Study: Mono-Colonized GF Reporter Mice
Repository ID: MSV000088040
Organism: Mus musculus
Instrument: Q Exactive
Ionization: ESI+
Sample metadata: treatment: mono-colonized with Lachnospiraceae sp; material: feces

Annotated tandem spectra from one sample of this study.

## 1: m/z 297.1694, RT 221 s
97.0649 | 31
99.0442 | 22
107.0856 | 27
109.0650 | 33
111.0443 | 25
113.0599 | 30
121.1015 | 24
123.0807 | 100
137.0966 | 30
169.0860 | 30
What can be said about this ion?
The ion is C16H25O5+.
Assigned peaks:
  169.0860: C9H13O3+ loss of C7H12O2
  137.0966: C9H13O+ loss of C7H12O4
  113.0599: C6H9O2+ loss of C10H16O3
  111.0443: C6H7O2+ loss of C10H18O3
  109.0650: C7H9O+ loss of C9H16O4
  107.0856: C8H11+ loss of C8H14O5
  99.0442: C5H7O2+ loss of C11H18O3
  97.0649: C6H9O+

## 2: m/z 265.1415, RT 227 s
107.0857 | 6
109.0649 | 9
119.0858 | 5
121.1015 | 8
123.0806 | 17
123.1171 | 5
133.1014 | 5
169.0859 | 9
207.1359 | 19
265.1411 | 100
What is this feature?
The ion is C13H22NaO4+. This ion alone may not settle the call.
Assigned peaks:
  265.1411: precursor
  207.1359: C11H20NaO2+ loss of C2H2O2
  169.0859: C9H13O3+ loss of C4H9NaO
  133.1014: C10H13+ loss of C3H9NaO4
  123.1171: C9H15+ loss of C4H7NaO4
  119.0858: C9H11+ loss of C4H11NaO4
  109.0649: C7H9O+ loss of C6H13NaO3
  107.0857: C8H11+ loss of C5H11NaO4

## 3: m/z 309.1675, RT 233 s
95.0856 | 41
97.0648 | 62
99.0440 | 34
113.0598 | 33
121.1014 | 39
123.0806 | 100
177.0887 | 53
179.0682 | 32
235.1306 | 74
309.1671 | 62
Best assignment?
The ion is C15H26NaO5+. This ion alone may not settle the call.
Assigned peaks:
  309.1671: precursor
  235.1306: C12H20NaO3+ loss of C3H6O2
  179.0682: C8H12NaO3+ loss of C7H14O2
  177.0887: C9H14NaO2+ loss of C6H12O3
  113.0598: C6H9O2+ loss of C9H17NaO3
  99.0440: C5H7O2+
  97.0648: C6H9O+
  95.0856: C7H11+

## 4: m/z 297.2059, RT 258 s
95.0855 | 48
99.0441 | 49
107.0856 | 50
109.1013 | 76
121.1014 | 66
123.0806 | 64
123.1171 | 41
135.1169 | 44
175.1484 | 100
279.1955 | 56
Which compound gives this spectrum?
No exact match. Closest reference: 7-methylidene-10-oxo-4-propan-2-ylundec-5-enoic acid, C=C(C=CC(CCC(=O)O)C(C)C)CCC(C)=O ([M+H]+ 253.1798), shifted by +44.0262 (+C2H4O). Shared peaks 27, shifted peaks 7. Formula C17H28O4, [M+H]+. The link is tentative.
Assigned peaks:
  279.1955: C17H27O3+ loss of H2O
  175.1484: C13H19+ loss of C4H10O4
  135.1169: C10H15+ loss of C7H14O4
  109.1013: C8H13+ loss of C9H16O4
  107.0856: C8H11+ loss of C9H18O4
  99.0441: C5H7O2+ loss of C12H22O2
  95.0855: C7H11+

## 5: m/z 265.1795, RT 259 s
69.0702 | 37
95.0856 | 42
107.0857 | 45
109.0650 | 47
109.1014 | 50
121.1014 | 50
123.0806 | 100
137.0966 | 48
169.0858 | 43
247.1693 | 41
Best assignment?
The ion is C16H25O3+.
Assigned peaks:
  247.1693: C16H23O2+ loss of H2O
  169.0858: C9H13O3+ loss of C7H12
  137.0966: C9H13O+ loss of C7H12O2
  109.1014: C8H13+ loss of C8H12O3
  109.0650: C7H9O+ loss of C9H16O2
  107.0857: C8H11+ loss of C8H14O3
  95.0856: C7H11+ loss of C9H14O3
  69.0702: C5H9+ loss of C11H16O3

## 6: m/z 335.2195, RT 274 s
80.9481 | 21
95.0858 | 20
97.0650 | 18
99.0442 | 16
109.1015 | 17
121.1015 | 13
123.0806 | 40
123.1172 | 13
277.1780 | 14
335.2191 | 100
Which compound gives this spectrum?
The ion is C18H32NaO4+. This ion alone may not settle the call.
Assigned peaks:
  335.2191: precursor
  277.1780: C15H26NaO3+ loss of C3H6O
  123.1172: C9H15+
  109.1015: C8H13+
  99.0442: C5H7O2+
  97.0650: C6H9O+
  95.0858: C7H11+

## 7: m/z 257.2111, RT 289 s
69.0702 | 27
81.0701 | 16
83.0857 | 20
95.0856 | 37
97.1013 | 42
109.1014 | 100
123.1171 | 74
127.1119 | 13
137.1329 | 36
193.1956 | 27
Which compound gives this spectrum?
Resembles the [M+H-H2O]+ spectrum of FA 13:1;O2 (m/z 227.1642); the precursor differs by +C2H6. (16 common, 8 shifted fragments) That gives C15H29O3+. Treat the relationship as a lead only.
Assigned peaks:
  193.1956: C14H25+ loss of CH2O2 + H2O
  137.1329: C10H17+ loss of C5H12O3
  127.1119: C8H15O+ loss of C7H14O2
  123.1171: C9H15+ loss of C6H14O3
  109.1014: C8H13+ loss of C7H16O3
  97.1013: C7H13+ loss of C8H16O3
  95.0856: C7H11+ loss of C8H18O3
  83.0857: C6H11+ loss of C9H18O3
  81.0701: C6H9+ loss of C9H20O3
  69.0702: C5H9+ loss of C10H20O3

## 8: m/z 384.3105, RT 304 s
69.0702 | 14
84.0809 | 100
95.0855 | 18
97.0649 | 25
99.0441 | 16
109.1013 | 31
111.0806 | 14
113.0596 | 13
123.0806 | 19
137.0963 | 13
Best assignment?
Best ion formula, uncertain: C22H42NO4+.
Assigned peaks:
  137.0963: C9H13O+
  113.0596: C6H9O2+
  111.0806: C7H11O+
  109.1013: C8H13+
  99.0441: C5H7O2+
  97.0649: C6H9O+
  95.0855: C7H11+
  69.0702: C5H9+

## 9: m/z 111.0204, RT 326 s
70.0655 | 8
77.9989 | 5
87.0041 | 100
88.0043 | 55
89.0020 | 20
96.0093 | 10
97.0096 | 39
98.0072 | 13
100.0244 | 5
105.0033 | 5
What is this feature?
Not annotated.

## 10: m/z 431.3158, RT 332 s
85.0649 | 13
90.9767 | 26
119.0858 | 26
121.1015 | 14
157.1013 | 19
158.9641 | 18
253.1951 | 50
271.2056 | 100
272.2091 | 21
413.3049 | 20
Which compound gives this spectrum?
Likely formula C27H42O4 ([M+H]+, ion C27H43O4+).
Assigned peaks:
  413.3049: C27H41O3+ loss of H2O
  271.2056: C19H27O+ loss of C8H16O3
  253.1951: C19H25+ loss of C8H18O4
  157.1013: C12H13+
  119.0858: C9H11+
  85.0649: C5H9O+

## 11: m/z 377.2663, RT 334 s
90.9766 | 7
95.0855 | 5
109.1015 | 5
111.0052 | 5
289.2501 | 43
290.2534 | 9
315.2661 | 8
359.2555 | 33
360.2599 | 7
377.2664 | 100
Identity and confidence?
Likely formula C21H38O4 ([M+Na]+, ion C21H38NaO4+).
Assigned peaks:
  377.2664: precursor
  359.2555: C21H36NaO3+ loss of H2O
  315.2661: C20H36NaO+ loss of CH2O3
  289.2501: C18H34NaO+ loss of C3H4O3
  111.0052: C3H4NaO3+
  109.1015: C8H13+
  95.0855: C7H11+

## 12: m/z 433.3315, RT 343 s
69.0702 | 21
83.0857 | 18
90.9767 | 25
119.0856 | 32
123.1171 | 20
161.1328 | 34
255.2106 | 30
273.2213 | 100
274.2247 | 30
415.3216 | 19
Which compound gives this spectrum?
The ion is C27H45O4+.
Assigned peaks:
  415.3216: C27H43O3+ loss of H2O
  273.2213: C19H29O+ loss of C8H16O3
  255.2106: C19H27+ loss of C8H18O4
  161.1328: C12H17+
  123.1171: C9H15+
  119.0856: C9H11+
  83.0857: C6H11+
  69.0702: C5H9+

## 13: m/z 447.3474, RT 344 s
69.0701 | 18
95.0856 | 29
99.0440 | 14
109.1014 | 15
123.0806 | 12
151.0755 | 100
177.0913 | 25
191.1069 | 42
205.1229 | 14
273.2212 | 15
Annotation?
The ion is C28H47O4+. Class: Prenol lipids.
Assigned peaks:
  273.2212: C19H29O+ loss of C9H18O3
  205.1229: C13H17O2+
  191.1069: C12H15O2+
  177.0913: C11H13O2+
  151.0755: C9H11O2+
  109.1014: C8H13+
  99.0440: C5H7O2+
  95.0856: C7H11+
  69.0701: C5H9+

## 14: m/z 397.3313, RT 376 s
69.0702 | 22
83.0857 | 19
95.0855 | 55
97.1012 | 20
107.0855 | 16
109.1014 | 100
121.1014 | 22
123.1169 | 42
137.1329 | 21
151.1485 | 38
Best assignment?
Likely formula C24H44O4 ([M+H]+, ion C24H45O4+).
Assigned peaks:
  151.1485: C11H19+
  137.1329: C10H17+
  123.1169: C9H15+
  109.1014: C8H13+
  107.0855: C8H11+
  97.1012: C7H13+
  95.0855: C7H11+
  83.0857: C6H11+
  69.0702: C5H9+

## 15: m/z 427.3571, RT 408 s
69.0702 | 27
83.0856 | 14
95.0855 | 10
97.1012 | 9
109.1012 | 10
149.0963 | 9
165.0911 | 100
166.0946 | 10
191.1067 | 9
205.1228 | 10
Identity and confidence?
The ion is C29H47O2+. Class: Prenol lipids.
Assigned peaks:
  205.1228: C13H17O2+
  191.1067: C12H15O2+
  165.0911: C10H13O2+
  149.0963: C10H13O+
  109.1012: C8H13+
  97.1012: C7H13+
  95.0855: C7H11+
  83.0856: C6H11+
  69.0702: C5H9+
